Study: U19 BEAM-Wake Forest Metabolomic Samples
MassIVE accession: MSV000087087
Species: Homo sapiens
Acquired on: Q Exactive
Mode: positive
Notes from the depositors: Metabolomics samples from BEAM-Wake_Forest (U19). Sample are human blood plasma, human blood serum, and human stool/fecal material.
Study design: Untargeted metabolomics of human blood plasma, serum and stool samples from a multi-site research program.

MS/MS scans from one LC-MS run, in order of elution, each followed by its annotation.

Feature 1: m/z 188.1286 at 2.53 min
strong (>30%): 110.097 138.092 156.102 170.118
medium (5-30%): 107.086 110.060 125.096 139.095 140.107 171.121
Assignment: Likely formula C9H17NO3 ([M+H]+, ion C9H18NO3+).
Fragment ions: m/z 107.086 C8H11+ loss of CH7NO3; m/z 110.060 C6H8NO+ loss of C3H10O2; m/z 110.097 C7H12N+ loss of C2H6O3; m/z 125.096 C8H13O+ loss of CH5NO2; m/z 138.092 C8H12NO+ loss of CH6O2; m/z 140.107 C8H14NO+ loss of CH4O2; m/z 156.102 C8H14NO2+ loss of CH4O; m/z 170.118 C9H16NO2+ loss of H2O

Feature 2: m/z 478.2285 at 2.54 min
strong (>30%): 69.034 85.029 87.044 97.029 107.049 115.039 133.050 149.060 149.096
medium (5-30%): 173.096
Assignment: The ion is C21H36NO11+. Likely class: Fatty Acyls.
Fragment ions: m/z 69.034 C4H5O+; m/z 85.029 C4H5O2+; m/z 87.044 C4H7O2+; m/z 97.029 C5H5O2+; m/z 107.049 C7H7O+; m/z 115.039 C5H7O3+; m/z 133.050 C5H9O4+; m/z 149.060 C9H9O2+; m/z 149.096 C10H13O+; m/z 173.096 C12H13O+

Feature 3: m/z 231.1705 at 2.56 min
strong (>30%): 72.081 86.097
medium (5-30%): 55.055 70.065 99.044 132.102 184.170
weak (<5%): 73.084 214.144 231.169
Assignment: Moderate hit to ValylIsoleucine, CCC(C)C(NC(=O)C(N)C(C)C)C(=O)O; C11H22N2O3 as [M+H]+. The formula is firmer than the structure. Class: Carboxylic acids and derivatives.
Fragment ions: m/z 55.055 C4H7+ loss of C7H16N2O3; m/z 70.065 C4H8N+ loss of C7H15NO3; m/z 72.081 C4H10N+ loss of C7H13NO3; m/z 86.097 C5H12N+ loss of C6H11NO3; m/z 132.102 C6H14NO2+ loss of C5H9NO; m/z 231.169 C11H23N2O3+ (precursor)

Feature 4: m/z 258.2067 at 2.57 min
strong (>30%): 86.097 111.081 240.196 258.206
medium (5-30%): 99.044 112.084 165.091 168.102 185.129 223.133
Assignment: Ion formula probably C14H28NO3+.
Fragment ions: m/z 86.097 C5H12N+ loss of C9H16O3; m/z 99.044 C5H7O2+ loss of C9H21NO; m/z 111.081 C7H11O+ loss of C7H17NO2; m/z 240.196 C14H26NO2+ loss of H2O; m/z 258.206 C14H28NO3+ (precursor)

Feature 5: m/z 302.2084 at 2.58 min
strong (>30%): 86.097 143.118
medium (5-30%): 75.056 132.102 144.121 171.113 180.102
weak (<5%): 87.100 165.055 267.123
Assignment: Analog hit: ValylIsoleucine | CCC(C)C(NC(=O)C(N)C(C)C)C(=O)O | [M+H]+ | delta +71.0371 | +C3H5NO. Formula C14H27N3O4, [M+H]+. The formula is firmer than the structure.
Fragment ions: m/z 86.097 C5H12N+; m/z 132.102 C6H14NO2+ loss of C8H14N2O2; m/z 143.118 C7H15N2O+ loss of C7H13NO3

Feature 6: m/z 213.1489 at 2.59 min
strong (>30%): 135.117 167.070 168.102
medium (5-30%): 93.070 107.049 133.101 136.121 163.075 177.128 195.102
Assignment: Likely formula C12H20O3 ([M+H]+, ion C12H21O3+).
Fragment ions: m/z 93.070 C7H9+ loss of C5H12O3; m/z 107.049 C7H7O+ loss of C5H14O2; m/z 133.101 C10H13+ loss of C2H8O3; m/z 135.117 C10H15+ loss of C2H6O3; m/z 177.128 C12H17O+ loss of 2 H2O

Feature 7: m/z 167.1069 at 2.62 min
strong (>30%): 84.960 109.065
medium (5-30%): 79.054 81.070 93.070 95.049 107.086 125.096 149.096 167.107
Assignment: The ion is C10H15O2+.
Fragment ions: m/z 79.054 C6H7+ loss of C4H8O2; m/z 81.070 C6H9+ loss of C4H6O2; m/z 93.070 C7H9+ loss of C3H6O2; m/z 95.049 C6H7O+ loss of C4H8O; m/z 107.086 C8H11+ loss of C2H4O2; m/z 109.065 C7H9O+ loss of C3H6O; m/z 125.096 C8H13O+ loss of C2H2O; m/z 149.096 C10H13O+ loss of H2O; m/z 167.107 C10H15O2+ (precursor)

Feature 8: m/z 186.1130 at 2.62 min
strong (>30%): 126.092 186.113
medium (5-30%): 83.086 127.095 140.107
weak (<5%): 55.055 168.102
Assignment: The ion is C9H16NO3+.
Fragment ions: m/z 55.055 C4H7+ loss of C5H9NO3; m/z 83.086 C6H11+ loss of C3H5NO3; m/z 126.092 C7H12NO+ loss of C2H4O2; m/z 140.107 C8H14NO+ loss of CH2O2; m/z 186.113 C9H16NO3+ (precursor)

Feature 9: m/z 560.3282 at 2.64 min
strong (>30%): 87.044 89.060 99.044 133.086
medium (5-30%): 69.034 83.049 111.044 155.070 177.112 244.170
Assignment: Likely formula C24H46O13 ([M+NH4]+, ion C24H50NO13+).
Fragment ions: m/z 69.034 C4H5O+; m/z 83.049 C5H7O+; m/z 87.044 C4H7O2+; m/z 89.060 C4H9O2+; m/z 99.044 C5H7O2+; m/z 111.044 C6H7O2+; m/z 133.086 C6H13O3+; m/z 155.070 C8H11O3+; m/z 177.112 C8H17O4+; m/z 244.170 C16H22NO+

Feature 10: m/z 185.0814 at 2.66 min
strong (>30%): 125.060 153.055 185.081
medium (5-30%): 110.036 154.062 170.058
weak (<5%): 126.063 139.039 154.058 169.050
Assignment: Likely formula C9H12O4 ([M+H]+, ion C9H13O4+).
Possible structures for C9H12O4 [M+H]+ (probability): 3,4,5-Trimethoxyphenol, COc1cc(O)cc(OC)c1OC (28%); 2,4,5-trimethoxyphenol, COc1cc(OC)c(OC)cc1O (14%); 2,4,6-Trimethoxyphenol, COc1cc(OC)c(O)c(OC)c1 (3%); none of these (55%)
Fragment ions: m/z 125.060 C7H9O2+ loss of C2H4O2; m/z 153.055 C8H9O3+ loss of CH4O; m/z 154.062 C8H10O3+•; m/z 185.081 C9H13O4+ (precursor)

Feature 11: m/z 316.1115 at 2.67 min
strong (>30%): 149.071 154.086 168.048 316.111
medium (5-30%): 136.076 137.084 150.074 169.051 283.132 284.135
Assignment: Level 2: Omeprazole 4-desmethylthioether | C16H17N3O2S | [M+H]+ | COc1ccc2[nH]c(SCc3[nH]cc(C)c(=O)c3C)nc2c1. Belongs to Organoheterocyclic compounds > Benzimidazoles.
Fragment ions: m/z 136.076 C8H10NO+ (*Cc1[nH]cc(C)c(=O)c1C); m/z 137.084 C8H11NO+•; m/z 149.071 C8H9N2O+ (*c1nc2cc(OC)ccc2[nH]1); m/z 168.048 C8H10NOS+ (*SCc1[nH]cc(C)c(=O)c1C); m/z 283.132 C16H17N3O2+•; m/z 316.111 C16H18N3O2S+ (precursor)

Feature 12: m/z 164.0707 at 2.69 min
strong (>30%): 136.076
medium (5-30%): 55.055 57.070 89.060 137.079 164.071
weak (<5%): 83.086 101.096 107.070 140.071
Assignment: The ion is C9H10NO2+.
Fragment ions: m/z 55.055 C4H7+ loss of C5H3NO2; m/z 136.076 C8H10NO+ loss of CO; m/z 164.071 C9H10NO2+ (precursor)

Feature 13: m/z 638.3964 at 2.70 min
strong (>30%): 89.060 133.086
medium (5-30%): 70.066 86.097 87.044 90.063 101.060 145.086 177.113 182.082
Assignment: Likely formula C27H56O15 ([M+NH4]+, ion C27H60NO15+). Likely class: Glycerolipids.
Possible structures for C27H56O15 [M+NH4]+ (probability): OCCOCCOCCOCCOCCOCCOCCOCCOCCOCCOCCOCOCCOCCO (11%); OCCOCCOCCOCCOCCOCCOCC(O)COCCOCCOCCOCCOCCOCCO (in silico) (10%); none of these (79%)
Fragment ions: m/z 87.044 C4H7O2+; m/z 89.060 C4H9O2+; m/z 101.060 C5H9O2+; m/z 133.086 C6H13O3+; m/z 145.086 C7H13O3+; m/z 177.113 C8H17O4+; m/z 182.082 C9H12NO3+

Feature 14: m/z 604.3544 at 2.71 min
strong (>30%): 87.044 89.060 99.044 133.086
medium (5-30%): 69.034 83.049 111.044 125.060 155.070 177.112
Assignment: Likely formula C26H50O14 ([M+NH4]+, ion C26H54NO14+).
Fragment ions: m/z 69.034 C4H5O+; m/z 83.049 C5H7O+; m/z 87.044 C4H7O2+; m/z 89.060 C4H9O2+; m/z 99.044 C5H7O2+; m/z 111.044 C6H7O2+; m/z 125.060 C7H9O2+; m/z 133.086 C6H13O3+; m/z 155.070 C8H11O3+; m/z 177.112 C8H17O4+

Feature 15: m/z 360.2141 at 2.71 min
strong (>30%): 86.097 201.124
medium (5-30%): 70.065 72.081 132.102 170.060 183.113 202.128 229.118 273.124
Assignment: Likely formula C16H29N3O6 ([M+H]+, ion C16H30N3O6+). Likely class: Polypeptides.
Fragment ions: m/z 70.065 C4H8N+; m/z 72.081 C4H10N+; m/z 86.097 C5H12N+; m/z 132.102 C6H14NO2+; m/z 170.060 C11H8NO+ loss of C5H22N2O5; m/z 183.113 C9H15N2O2+ loss of C7H15NO4; m/z 201.124 C9H17N2O3+ loss of C7H13NO3; m/z 229.118 C10H17N2O4+ loss of C6H13NO2

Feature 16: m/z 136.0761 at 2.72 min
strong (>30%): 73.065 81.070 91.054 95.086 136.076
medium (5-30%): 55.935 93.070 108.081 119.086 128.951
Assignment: The ion is C8H10NO+.
Fragment ions: m/z 81.070 C6H9+ loss of C2HNO; m/z 91.054 C7H7+ loss of CH3NO; m/z 93.070 C7H9+ loss of HNCO; m/z 108.081 C7H10N+ loss of CO; m/z 136.076 C8H10NO+ (precursor)

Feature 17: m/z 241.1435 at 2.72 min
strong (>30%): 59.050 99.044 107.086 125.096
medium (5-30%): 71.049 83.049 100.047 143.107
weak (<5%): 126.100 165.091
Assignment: Likely formula C13H20O4 ([M+H]+, ion C13H21O4+).
Possible structures for C13H20O4 [M+H]+ (probability): 6,6-dimethylundecane-2,5,7,10-tetrone, CC(=O)CCC(=O)C(C)(C)C(=O)CCC(C)=O (in silico) (13%); tridecane-2,5,9,12-tetrone, CC(=O)CCC(=O)CCCC(=O)CCC(C)=O (8%); CC12CCC3(OO1)C(C)(C)CCC(=O)C3(C)O2 (3%); none of these (76%)
Fragment ions: m/z 59.050 C3H7O+ loss of C10H14O3; m/z 71.049 C4H7O+ loss of C9H14O3; m/z 83.049 C5H7O+ loss of C8H14O3; m/z 99.044 C5H7O2+ loss of C8H14O2; m/z 107.086 C8H11+ loss of C5H10O4; m/z 125.096 C8H13O+ loss of C5H8O3; m/z 143.107 C8H15O2+ loss of C5H6O2

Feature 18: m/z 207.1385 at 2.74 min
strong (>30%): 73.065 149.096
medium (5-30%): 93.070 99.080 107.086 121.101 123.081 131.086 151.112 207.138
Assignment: The ion is C13H19O2+. May be an in-source fragment.
Fragment ions: m/z 73.065 C4H9O+ loss of C9H10O; m/z 93.070 C7H9+ loss of C6H10O2; m/z 99.080 C6H11O+ loss of C7H8O; m/z 107.086 C8H11+ loss of C5H8O2; m/z 121.101 C9H13+ loss of C4H6O2; m/z 123.081 C8H11O+ loss of C5H8O; m/z 131.086 C10H11+ loss of C3H8O2; m/z 149.096 C10H13O+ loss of C3H6O; m/z 151.112 C10H15O+ loss of C3H4O; m/z 207.138 C13H19O2+ (precursor)

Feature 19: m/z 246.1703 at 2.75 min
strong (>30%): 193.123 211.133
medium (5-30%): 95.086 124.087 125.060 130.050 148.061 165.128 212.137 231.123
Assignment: Likely formula C12H20O4 ([M+NH4]+, ion C12H24NO4+).
Fragment ions: m/z 95.086 C7H11+ loss of C5H13NO4; m/z 125.060 C7H9O2+ loss of C5H15NO2; m/z 165.128 C11H17O+ loss of CH7NO3; m/z 193.123 C12H17O2+ loss of 2 H2O + NH3; m/z 211.133 C12H19O3+ loss of H2O + NH3

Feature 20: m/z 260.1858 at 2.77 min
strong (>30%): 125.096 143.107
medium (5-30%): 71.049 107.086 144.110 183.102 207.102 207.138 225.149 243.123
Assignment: Likely formula C13H22O4 ([M+NH4]+, ion C13H26NO4+).
Fragment ions: m/z 71.049 C4H7O+ loss of C9H19NO3; m/z 107.086 C8H11+ loss of C5H15NO4; m/z 125.096 C8H13O+ loss of C5H13NO3; m/z 143.107 C8H15O2+ loss of C5H11NO2; m/z 183.102 C10H15O3+ loss of C3H11NO; m/z 207.138 C13H19O2+ loss of 2 H2O + NH3; m/z 225.149 C13H21O3+ loss of H2O + NH3

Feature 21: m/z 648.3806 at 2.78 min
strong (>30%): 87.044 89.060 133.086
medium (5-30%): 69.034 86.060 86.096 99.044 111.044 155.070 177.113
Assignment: Likely formula C28H54O15 ([M+NH4]+, ion C28H58NO15+).
Possible structures for C28H54O15 [M+NH4]+ (probability): OCCOCCOCCOCCOCCOCCOC1COC2C(OCCOCCOCCOCCOCCO)COC12 (in silico) (14%); none of these (86%)
Fragment ions: m/z 69.034 C4H5O+; m/z 87.044 C4H7O2+; m/z 89.060 C4H9O2+; m/z 99.044 C5H7O2+; m/z 111.044 C6H7O2+; m/z 133.086 C6H13O3+; m/z 155.070 C8H11O3+; m/z 177.113 C8H17O4+

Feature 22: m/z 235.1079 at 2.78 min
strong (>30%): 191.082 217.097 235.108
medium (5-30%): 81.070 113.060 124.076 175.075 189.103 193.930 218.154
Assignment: The ion is C12H15N2O3+.
Fragment ions: m/z 81.070 C6H9+ loss of C6H6N2O3; m/z 113.060 C6H9O2+ loss of C6H6N2O; m/z 124.076 C7H10NO+ loss of C5H5NO2; m/z 175.075 C11H11O2+ loss of CH4N2O; m/z 189.103 C11H13N2O+ loss of CH2O2; m/z 191.082 C10H11N2O2+ loss of C2H4O; m/z 217.097 C12H13N2O2+ loss of H2O; m/z 235.108 C12H15N2O3+ (precursor)

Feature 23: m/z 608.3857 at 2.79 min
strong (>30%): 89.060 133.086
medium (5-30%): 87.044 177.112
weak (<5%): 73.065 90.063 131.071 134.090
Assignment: Level 3: C26H54O14 | [M+NH4]+ | HO-PEG13-OH or isomer | OCCOCCOCCOCCOCCOCCOCCOCCOCCOCCOCCOCCOCCO.
Fragment ions: m/z 73.065 C4H9O+; m/z 87.044 C4H7O2+; m/z 89.060 C4H9O2+; m/z 133.086 C6H13O3+; m/z 177.112 C8H17O4+

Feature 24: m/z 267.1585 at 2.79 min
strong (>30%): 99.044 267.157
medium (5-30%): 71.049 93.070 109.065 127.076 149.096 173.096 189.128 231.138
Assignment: Unknown.

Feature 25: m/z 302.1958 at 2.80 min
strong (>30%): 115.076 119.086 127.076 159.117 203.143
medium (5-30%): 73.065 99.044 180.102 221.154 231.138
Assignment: Likely formula C15H24O5 ([M+NH4]+, ion C15H28NO5+).
Fragment ions: m/z 73.065 C4H9O+; m/z 99.044 C5H7O2+; m/z 115.076 C6H11O2+ loss of C9H17NO3; m/z 119.086 C9H11+ loss of C6H17NO5; m/z 127.076 C7H11O2+ loss of C8H17NO3; m/z 159.117 C12H15+ loss of C3H13NO5; m/z 203.143 C14H19O+ loss of CH9NO4; m/z 221.154 C14H21O2+ loss of CH7NO3; m/z 231.138 C15H19O2+ loss of H9NO3

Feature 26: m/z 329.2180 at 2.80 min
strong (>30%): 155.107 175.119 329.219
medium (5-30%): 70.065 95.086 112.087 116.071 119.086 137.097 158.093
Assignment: Likely formula C15H28N4O4 ([M+H]+, ion C15H29N4O4+). Likely class: Carboxylic acids and derivatives.
Fragment ions: m/z 70.065 C4H8N+; m/z 95.086 C7H11+; m/z 112.087 C5H10N3+; m/z 116.071 C5H10NO2+; m/z 119.086 C9H11+; m/z 137.097 C9H13O+ loss of C6H16N4O3; m/z 155.107 C9H15O2+ loss of C6H14N4O2; m/z 158.093 C6H12N3O2+ loss of C9H17NO2; m/z 175.119 C6H15N4O2+ loss of C9H14O2; m/z 329.219 C15H29N4O4+ (precursor)

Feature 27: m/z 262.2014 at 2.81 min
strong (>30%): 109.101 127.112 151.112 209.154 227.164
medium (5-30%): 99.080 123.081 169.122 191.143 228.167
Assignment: Likely formula C13H24O4 ([M+NH4]+, ion C13H28NO4+).
Possible structures for C13H24O4 [M+NH4]+ (probability): CC(=O)CCC(O)C1(C)CCC(C(C)(C)O)O1 (11%); none of these (89%)
Fragment ions: m/z 99.080 C6H11O+ loss of C7H17NO3; m/z 109.101 C8H13+ loss of C5H15NO4; m/z 123.081 C8H11O+ loss of C5H17NO3; m/z 127.112 C8H15O+ loss of C5H13NO3; m/z 151.112 C10H15O+ loss of C3H13NO3; m/z 169.122 C10H17O2+ loss of C3H11NO2; m/z 191.143 C13H19O+ loss of H9NO3; m/z 209.154 C13H21O2+ loss of 2 H2O + NH3; m/z 227.164 C13H23O3+ loss of H2O + NH3

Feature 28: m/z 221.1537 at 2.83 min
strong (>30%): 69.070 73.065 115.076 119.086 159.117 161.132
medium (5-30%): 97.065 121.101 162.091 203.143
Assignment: The ion is C14H21O2+. Possibly an in-source product of 25.
Fragment ions: m/z 69.070 C5H9+ loss of C9H12O2; m/z 73.065 C4H9O+ loss of C10H12O; m/z 97.065 C6H9O+ loss of C8H12O; m/z 115.076 C6H11O2+ loss of C8H10; m/z 119.086 C9H11+ loss of C5H10O2; m/z 121.101 C9H13+ loss of C5H8O2; m/z 159.117 C12H15+ loss of C2H6O2; m/z 161.132 C12H17+ loss of C2H4O2; m/z 203.143 C14H19O+ loss of H2O

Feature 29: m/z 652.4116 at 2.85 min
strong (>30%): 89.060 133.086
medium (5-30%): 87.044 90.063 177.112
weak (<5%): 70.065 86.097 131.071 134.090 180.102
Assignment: [M+NH4]+ of C28H58O15. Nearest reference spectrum HO-PEG14-OH, O(CCOCCOCCOCCO)CCOCCOCCOCCOCCOCCOCCOCCOCCOCCO; the fit is partial, so an isomer is as likely.
Fragment ions: m/z 87.044 C4H7O2+; m/z 89.060 C4H9O2+; m/z 131.071 C6H11O3+; m/z 133.086 C6H13O3+; m/z 177.112 C8H17O4+

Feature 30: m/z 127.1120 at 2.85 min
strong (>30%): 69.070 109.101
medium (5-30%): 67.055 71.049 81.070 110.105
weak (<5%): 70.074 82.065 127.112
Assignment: The ion is C8H15O+.
Fragment ions: m/z 67.055 C5H7+ loss of C3H8O; m/z 69.070 C5H9+ loss of C3H6O; m/z 71.049 C4H7O+ loss of C4H8; m/z 81.070 C6H9+ loss of C2H6O; m/z 109.101 C8H13+ loss of H2O; m/z 127.112 C8H15O+ (precursor)

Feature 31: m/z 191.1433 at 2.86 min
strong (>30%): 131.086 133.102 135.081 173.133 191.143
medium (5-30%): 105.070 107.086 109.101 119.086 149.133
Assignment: The ion is C13H19O+.
Fragment ions: m/z 105.070 C8H9+ loss of C5H10O; m/z 107.086 C8H11+ loss of C5H8O; m/z 109.101 C8H13+ loss of C5H6O; m/z 119.086 C9H11+ loss of C4H8O; m/z 131.086 C10H11+ loss of C3H8O; m/z 133.102 C10H13+ loss of C3H6O; m/z 135.081 C9H11O+ loss of C4H8; m/z 149.133 C11H17+ loss of C2H2O; m/z 173.133 C13H17+ loss of H2O; m/z 191.143 C13H19O+ (precursor)

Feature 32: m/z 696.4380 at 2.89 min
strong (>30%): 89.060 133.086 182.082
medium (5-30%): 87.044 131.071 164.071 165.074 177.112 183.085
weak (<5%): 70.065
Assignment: The ion is C30H66NO16+. Likely class: Organooxygen compounds.
Fragment ions: m/z 87.044 C4H7O2+; m/z 89.060 C4H9O2+; m/z 131.071 C6H11O3+; m/z 133.086 C6H13O3+; m/z 164.071 C9H10NO2+; m/z 177.112 C8H17O4+; m/z 182.082 C9H12NO3+

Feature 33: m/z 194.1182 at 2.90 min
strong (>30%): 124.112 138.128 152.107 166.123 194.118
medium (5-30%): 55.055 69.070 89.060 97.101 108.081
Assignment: The ion is C11H16NO2+.
Fragment ions: m/z 55.055 C4H7+ loss of C7H9NO2; m/z 69.070 C5H9+ loss of C6H7NO2; m/z 97.101 C7H13+ loss of C4H3NO2; m/z 108.081 C7H10N+ loss of C4H6O2; m/z 124.112 C8H14N+ loss of C3H2O2; m/z 138.128 C9H16N+ loss of C2O2; m/z 152.107 C9H14NO+ loss of C2H2O; m/z 166.123 C10H16NO+ loss of CO; m/z 194.118 C11H16NO2+ (precursor)

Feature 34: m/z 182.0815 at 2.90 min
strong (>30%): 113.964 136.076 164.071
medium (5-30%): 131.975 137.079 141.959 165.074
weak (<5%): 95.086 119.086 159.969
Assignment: Likely formula C9H11NO3 ([M+H]+, ion C9H12NO3+).
Fragment ions: m/z 136.076 C8H10NO+ loss of CH2O2; m/z 164.071 C9H10NO2+ loss of H2O

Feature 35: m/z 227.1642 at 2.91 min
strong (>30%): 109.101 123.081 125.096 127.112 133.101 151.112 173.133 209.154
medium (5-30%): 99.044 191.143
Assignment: Level 3: related to the [M+H]+ ion of 7-methylidene-10-oxo-4-propan-2-ylundec-5-enoic acid, C=C(C=CC(CCC(=O)O)C(C)C)CCC(C)=O, with -C2H2 (-26.0157 Da). So [M+H]+ of C13H22O3. The link is tentative.
Fragment ions: m/z 99.044 C5H7O2+ loss of C8H16O; m/z 109.101 C8H13+ loss of C5H10O3; m/z 123.081 C8H11O+ loss of C5H12O2; m/z 127.112 C8H15O+ loss of C5H8O2; m/z 133.101 C10H13+ loss of C3H10O3; m/z 151.112 C10H15O+ loss of C3H8O2; m/z 173.133 C13H17+ loss of 3 H2O; m/z 191.143 C13H19O+ loss of 2 H2O; m/z 209.154 C13H21O2+ loss of H2O

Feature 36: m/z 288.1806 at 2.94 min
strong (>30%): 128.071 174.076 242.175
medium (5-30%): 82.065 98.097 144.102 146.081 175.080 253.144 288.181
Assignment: Likely formula C14H25NO5 ([M+H]+, ion C14H26NO5+). Likely class: Carboxylic acids and derivatives.
Fragment ions: m/z 82.065 C5H8N+; m/z 98.097 C6H12N+ loss of C8H14O5; m/z 128.071 C6H10NO2+ loss of C8H16O3; m/z 144.102 C7H14NO2+ loss of C7H12O3; m/z 146.081 C6H12NO3+ loss of C8H14O2; m/z 174.076 C7H12NO4+ loss of C7H14O; m/z 242.175 C13H24NO3+ loss of CH2O2; m/z 253.144 C14H21O4+ loss of H2O + NH3; m/z 288.181 C14H26NO5+ (precursor)

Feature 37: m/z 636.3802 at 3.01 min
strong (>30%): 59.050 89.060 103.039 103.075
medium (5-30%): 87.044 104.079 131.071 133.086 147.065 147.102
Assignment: Likely formula C27H54O15 ([M+NH4]+, ion C27H58NO15+). Likely class: Carboxylic acids and derivatives.
Possible structures for C27H54O15 [M+NH4]+ (probability): COC(=O)COCCOCCOCCOCCOCCOCCOCCOCCOCCOCCOCCOCCO (43%); O=C(O)CCOCCOCCOCCOCCOCCOCCOCCOCCOCCOCCOCCOCCO (13%); none of these (44%)
Fragment ions: m/z 59.050 C3H7O+; m/z 87.044 C4H7O2+; m/z 89.060 C4H9O2+; m/z 103.039 C4H7O3+; m/z 103.075 C5H11O2+; m/z 131.071 C6H11O3+; m/z 133.086 C6H13O3+; m/z 147.065 C6H11O4+; m/z 147.102 C7H15O3+

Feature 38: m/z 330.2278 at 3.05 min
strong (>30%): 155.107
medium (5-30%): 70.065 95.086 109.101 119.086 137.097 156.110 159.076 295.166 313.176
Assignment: Likely formula C17H28O5 ([M+NH4]+, ion C17H32NO5+).
Fragment ions: m/z 95.086 C7H11+; m/z 109.101 C8H13+; m/z 119.086 C9H11+; m/z 137.097 C9H13O+ loss of C8H19NO4; m/z 155.107 C9H15O2+ loss of C8H17NO3
